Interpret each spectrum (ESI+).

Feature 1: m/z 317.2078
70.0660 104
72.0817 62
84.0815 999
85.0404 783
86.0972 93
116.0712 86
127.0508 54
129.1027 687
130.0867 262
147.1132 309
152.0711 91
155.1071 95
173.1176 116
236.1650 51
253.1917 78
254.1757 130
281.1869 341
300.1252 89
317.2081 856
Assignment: Ion C15H29N2O5+, likely [M+H]+ of C15H28N2O5; structure open. Likely class: Carboxylic acids and derivatives. RT = 9.0 min.
Chance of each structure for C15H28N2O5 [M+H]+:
9-[[(1S)-5-amino-1-carboxypentyl]amino]-9-oxononanoic acid, NCCCCC(NC(=O)CCCCCCCC(=O)O)C(=O)O (in silico) (0.13)
9-[[(5S)-5-amino-5-carboxypentyl]amino]-9-oxononanoic acid, NC(CCCCNC(=O)CCCCCCCC(=O)O)C(=O)O (0.08)
other (0.79)

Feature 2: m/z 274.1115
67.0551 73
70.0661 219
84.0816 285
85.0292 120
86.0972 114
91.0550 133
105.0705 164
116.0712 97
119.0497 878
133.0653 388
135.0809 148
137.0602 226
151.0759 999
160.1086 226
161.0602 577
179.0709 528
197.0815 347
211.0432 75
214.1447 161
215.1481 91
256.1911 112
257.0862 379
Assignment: Fragment formulas: 179.0709 C10H11O3+, 161.0602 C10H9O2+, 151.0759 C9H11O2+, 119.0497 C8H7O+. Ion formula probably C12H20NO4S+. RT = 9.0 min

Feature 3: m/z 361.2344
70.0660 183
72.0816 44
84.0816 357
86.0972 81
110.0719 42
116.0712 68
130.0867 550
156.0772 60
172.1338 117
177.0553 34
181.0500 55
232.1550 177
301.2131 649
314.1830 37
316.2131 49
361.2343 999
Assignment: Ion C17H33N2O6+, likely [M+H]+ of C17H32N2O6; structure open. RT = 8.6 min

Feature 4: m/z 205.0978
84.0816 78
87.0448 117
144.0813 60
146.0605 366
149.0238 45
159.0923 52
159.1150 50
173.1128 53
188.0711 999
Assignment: Putatively Tryptophan (C11H12N2O2, [M+H]+): NC(Cc1c[nH]c2ccccc12)C(=O)O Alternative with the same formula: O=C(O)CNCc1c[nH]c2ccccc12. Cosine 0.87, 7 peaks. RT = 8.5 min

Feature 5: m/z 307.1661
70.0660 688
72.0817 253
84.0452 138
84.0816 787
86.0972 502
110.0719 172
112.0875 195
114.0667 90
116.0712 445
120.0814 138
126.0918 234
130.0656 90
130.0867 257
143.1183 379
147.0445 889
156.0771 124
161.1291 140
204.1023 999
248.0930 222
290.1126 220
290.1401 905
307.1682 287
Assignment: Fragment formulas: 290.1401 C16H20NO4+, 204.1023 C12H14NO2+. Ion formula probably C16H23N2O4+. RT = 9.0 min

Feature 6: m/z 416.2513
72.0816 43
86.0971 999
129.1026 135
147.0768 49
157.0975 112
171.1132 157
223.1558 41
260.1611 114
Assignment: Fragments: 171.1132 C8H15N2O2+, 129.1026 C6H13N2O+, 86.0971 C5H12N+. Ion C18H34N5O6+, likely [M+H]+ of C18H33N5O6; structure open. Likely class: Polypeptides. RT = 8.8 min

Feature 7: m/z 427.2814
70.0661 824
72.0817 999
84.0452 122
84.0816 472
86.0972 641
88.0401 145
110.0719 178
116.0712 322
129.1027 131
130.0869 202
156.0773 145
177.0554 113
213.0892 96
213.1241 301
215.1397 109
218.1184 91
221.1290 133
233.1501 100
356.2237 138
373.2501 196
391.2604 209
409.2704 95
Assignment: Fragment formulas: 213.1241 C10H17N2O3+, 116.0712 C5H10NO2+, 86.0972 C5H12N+, 84.0816 C5H10N+, 72.0817 C4H10N+, 70.0661 C4H8N+. Ion C22H39N2O6+, likely [M+H]+ of C22H38N2O6; structure open. RT = 8.7 min

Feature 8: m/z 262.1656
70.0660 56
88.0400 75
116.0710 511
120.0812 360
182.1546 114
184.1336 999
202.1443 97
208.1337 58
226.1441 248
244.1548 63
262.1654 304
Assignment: Ion C12H24NO5+, likely [M+H]+ of C12H23NO5; structure open. RT = 9.0 min

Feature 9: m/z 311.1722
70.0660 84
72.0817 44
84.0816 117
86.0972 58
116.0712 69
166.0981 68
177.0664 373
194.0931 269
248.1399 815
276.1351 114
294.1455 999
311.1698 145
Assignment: The ion is C14H23N4O4+. RT = 8.9 min

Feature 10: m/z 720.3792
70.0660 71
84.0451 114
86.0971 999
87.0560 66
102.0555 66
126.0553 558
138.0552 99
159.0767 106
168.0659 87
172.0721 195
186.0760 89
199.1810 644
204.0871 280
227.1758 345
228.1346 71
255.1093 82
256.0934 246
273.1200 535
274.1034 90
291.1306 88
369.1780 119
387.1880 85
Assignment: Main product ions: 256.0934 C10H14N3O5+, 227.1758 C12H23N2O2+, 204.0871 C8H14NO5+, 199.1810 C11H23N2O+, 126.0553 C6H8NO2+, 86.0971 C5H12N+. Ion C30H54N7O13+, likely [M+H]+ of C30H53N7O13; structure open. RT = 8.5 min

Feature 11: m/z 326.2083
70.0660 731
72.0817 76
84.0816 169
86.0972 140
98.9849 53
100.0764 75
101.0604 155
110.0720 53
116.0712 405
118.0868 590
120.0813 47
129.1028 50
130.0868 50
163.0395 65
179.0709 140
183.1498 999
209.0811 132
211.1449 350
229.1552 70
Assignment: Ion C16H28N3O4+, likely [M+H]+ of C16H27N3O4; structure open. RT = 8.7 min.
Chance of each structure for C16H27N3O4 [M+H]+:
Pro-Ile-Pro, CCC(C)C(NC(=O)C1CCCN1)C(=O)N1CCCC1C(=O)O (0.13)
Ile-Pro-Pro, CCC(C)C(N)C(=O)N1CCCC1C(=O)N1CCCC1C(=O)O (0.08)
other (0.79)

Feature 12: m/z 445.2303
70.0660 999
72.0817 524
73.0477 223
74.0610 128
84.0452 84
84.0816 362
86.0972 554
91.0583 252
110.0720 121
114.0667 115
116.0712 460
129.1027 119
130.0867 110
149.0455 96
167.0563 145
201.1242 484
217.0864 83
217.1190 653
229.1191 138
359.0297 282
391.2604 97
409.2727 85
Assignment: Peaks explained: 217.1190 C9H17N2O4+, 86.0972 C5H12N+, 72.0817 C4H10N+, 70.0660 C4H8N+. Ion C19H33N4O8+, likely [M+H]+ of C19H32N4O8; structure open. RT = 9.0 min

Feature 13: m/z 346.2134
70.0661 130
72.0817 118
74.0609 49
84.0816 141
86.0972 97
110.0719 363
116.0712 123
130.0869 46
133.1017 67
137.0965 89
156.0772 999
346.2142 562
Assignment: Ion C19H28N3O3+, likely [M+H]+ of C19H27N3O3; structure open. RT = 9.0 min

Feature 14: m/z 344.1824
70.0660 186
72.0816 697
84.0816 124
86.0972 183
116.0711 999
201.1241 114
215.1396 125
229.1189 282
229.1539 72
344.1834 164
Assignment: Fragments: 116.0711 C5H10NO2+, 72.0816 C4H10N+. Ion C15H26N3O6+, likely [M+H]+ of C15H25N3O6; structure open. Likely class: Carboxylic acids and derivatives. RT = 9.0 min

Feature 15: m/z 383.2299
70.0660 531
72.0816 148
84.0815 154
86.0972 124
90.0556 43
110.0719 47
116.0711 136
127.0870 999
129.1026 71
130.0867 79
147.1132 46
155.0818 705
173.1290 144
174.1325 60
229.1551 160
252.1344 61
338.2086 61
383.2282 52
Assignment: Ion C18H31N4O5+, likely [M+H]+ of C18H30N4O5; structure open. RT = 8.8 min

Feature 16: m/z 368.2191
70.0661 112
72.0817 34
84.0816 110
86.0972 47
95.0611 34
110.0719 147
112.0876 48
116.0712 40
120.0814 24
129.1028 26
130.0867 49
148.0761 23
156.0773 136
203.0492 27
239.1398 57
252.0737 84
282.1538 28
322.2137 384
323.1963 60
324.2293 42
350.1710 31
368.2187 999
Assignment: Fragments: 322.2137 C17H28N3O3+, 239.1398 C12H19N2O3+, 156.0773 C6H10N3O2+, 110.0719 C5H8N3+, 84.0816 C5H10N+, 70.0661 C4H8N+. Ion formula probably C18H30N3O5+. RT = 9.0 min

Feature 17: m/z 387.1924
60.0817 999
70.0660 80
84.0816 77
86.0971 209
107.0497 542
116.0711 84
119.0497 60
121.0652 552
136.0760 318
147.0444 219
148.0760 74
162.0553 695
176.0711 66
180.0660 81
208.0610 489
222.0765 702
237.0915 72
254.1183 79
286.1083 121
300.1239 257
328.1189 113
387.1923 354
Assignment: Ion C21H27N2O5+, likely [M]+ of C21H27N2O5; structure open. RT = 8.9 min.
Chance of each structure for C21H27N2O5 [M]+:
C[N+](C)(C)C(Cc1ccc(O)cc1)C(=O)NC(Cc1ccc(O)cc1)C(=O)O (in silico) (0.22)
other (0.78)

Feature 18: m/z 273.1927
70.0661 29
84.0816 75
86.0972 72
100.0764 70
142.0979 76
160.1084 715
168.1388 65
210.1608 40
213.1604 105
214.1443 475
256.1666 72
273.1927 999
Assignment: Ion C12H25N4O3+, likely [M+H]+ of C12H24N4O3; structure open. RT = 8.9 min.
Chance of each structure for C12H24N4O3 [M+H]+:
CCC(C)C(NC(=O)CCCCNC(=N)N)C(=O)O (in silico) (0.18)
CC(C)CC(NC(=O)CCCCNC(=N)N)C(=O)O (in silico) (0.04)
other (0.78)

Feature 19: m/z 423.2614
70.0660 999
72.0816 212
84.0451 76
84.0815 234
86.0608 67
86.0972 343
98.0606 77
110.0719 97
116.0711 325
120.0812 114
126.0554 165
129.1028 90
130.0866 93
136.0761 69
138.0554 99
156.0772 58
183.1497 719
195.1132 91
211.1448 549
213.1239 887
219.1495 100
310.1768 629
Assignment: Ion C21H35N4O5+, likely [M+H]+ of C21H34N4O5; structure open. RT = 8.5 min.
Chance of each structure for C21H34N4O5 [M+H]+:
CC(C)CC(N)C(=O)N1CCCC1C(=O)N1CCCC1C(=O)N1CCCC1C(=O)O (in silico) (0.12)
CCC(C)C(N)C(=O)N1CCCC1C(=O)N1CCCC1C(=O)N1CCCC1C(=O)O (in silico) (0.09)
other (0.79)

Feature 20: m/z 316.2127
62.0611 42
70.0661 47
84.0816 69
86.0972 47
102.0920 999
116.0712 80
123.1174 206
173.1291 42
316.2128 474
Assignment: Ion C16H30NO5+, likely [M+H]+ of C16H29NO5; structure open. RT = 8.7 min.
Chance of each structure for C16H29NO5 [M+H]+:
COC(=O)CCC(=O)OCCN1C(C)(C)CC(O)CC1(C)C (0.10)
CC1(C)CC(OC(=O)CCCC(=O)O)CC(C)(C)N1CCO (in silico) (0.04)
COC(=O)CCC(=O)OC1CC(C)(C)N(CCO)C(C)(C)C1 (in silico) (0.04)
other (0.82)

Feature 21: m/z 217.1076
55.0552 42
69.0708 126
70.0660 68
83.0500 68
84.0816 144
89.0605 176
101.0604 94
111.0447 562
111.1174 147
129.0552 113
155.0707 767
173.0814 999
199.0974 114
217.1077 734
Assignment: Best formula C10H16O5 as [M+H]+; not identified further. RT = 8.8 min

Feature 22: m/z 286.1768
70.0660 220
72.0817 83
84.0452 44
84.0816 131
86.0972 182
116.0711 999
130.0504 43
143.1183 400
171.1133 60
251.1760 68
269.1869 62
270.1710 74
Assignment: Assigned ions: 143.1183 C7H15N2O+, 116.0711 C5H10NO2+. Ion C13H24N3O4+, likely [M+H]+ of C13H23N3O4; structure open. RT = 8.8 min.
Chance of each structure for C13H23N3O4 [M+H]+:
Ala-Val-Pro, CC(N)C(=O)NC(C(=O)N1CCCC1C(=O)O)C(C)C (0.51)
Val-Ala-Pro, CC(NC(=O)C(N)C(C)C)C(=O)N1CCCC1C(=O)O (0.04)
CC(C)CC(N)C(=O)NCC(=O)N1CCCC1C(=O)O (0.04)
other (0.41)

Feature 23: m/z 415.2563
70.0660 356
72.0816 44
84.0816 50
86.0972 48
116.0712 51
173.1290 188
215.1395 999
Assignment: Ion C19H35N4O6+, likely [M+H]+ of C19H34N4O6; structure open. RT = 8.6 min.
Chance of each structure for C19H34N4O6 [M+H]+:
CCC(C)C(NC(=O)C(N)CO)C(=O)N1CCCC1C(=O)NC(C(=O)O)C(C)C (in silico) (0.08)
CC(C)CC(NC(=O)C(N)CO)C(=O)N1CCCC1C(=O)NC(C(=O)O)C(C)C (in silico) (0.04)
other (0.88)

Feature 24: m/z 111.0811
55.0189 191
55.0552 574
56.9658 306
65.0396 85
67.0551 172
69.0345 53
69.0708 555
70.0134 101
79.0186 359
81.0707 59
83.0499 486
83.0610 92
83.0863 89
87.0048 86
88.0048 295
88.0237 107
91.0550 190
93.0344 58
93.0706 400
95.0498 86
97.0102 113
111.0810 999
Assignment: The ion is C7H11O+. RT = 8.4 min

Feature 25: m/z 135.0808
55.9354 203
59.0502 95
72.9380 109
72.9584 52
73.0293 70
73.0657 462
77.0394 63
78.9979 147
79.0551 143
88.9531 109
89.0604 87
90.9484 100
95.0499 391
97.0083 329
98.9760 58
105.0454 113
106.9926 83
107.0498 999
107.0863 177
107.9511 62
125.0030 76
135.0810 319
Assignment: The ion is C9H11O+. RT = 8.9 min

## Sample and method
Species: Mus musculus
Instrument: Q-Exactive
Preparation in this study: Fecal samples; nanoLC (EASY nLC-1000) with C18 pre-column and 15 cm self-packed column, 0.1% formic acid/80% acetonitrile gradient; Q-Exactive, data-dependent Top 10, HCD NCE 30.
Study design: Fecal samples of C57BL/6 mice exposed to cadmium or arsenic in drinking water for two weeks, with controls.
This injection: method: nanoLC Q-Exactive positive DDA; medium: drinking water; time: 2 weeks exposure; material: feces; strain: C57BL/6
Project: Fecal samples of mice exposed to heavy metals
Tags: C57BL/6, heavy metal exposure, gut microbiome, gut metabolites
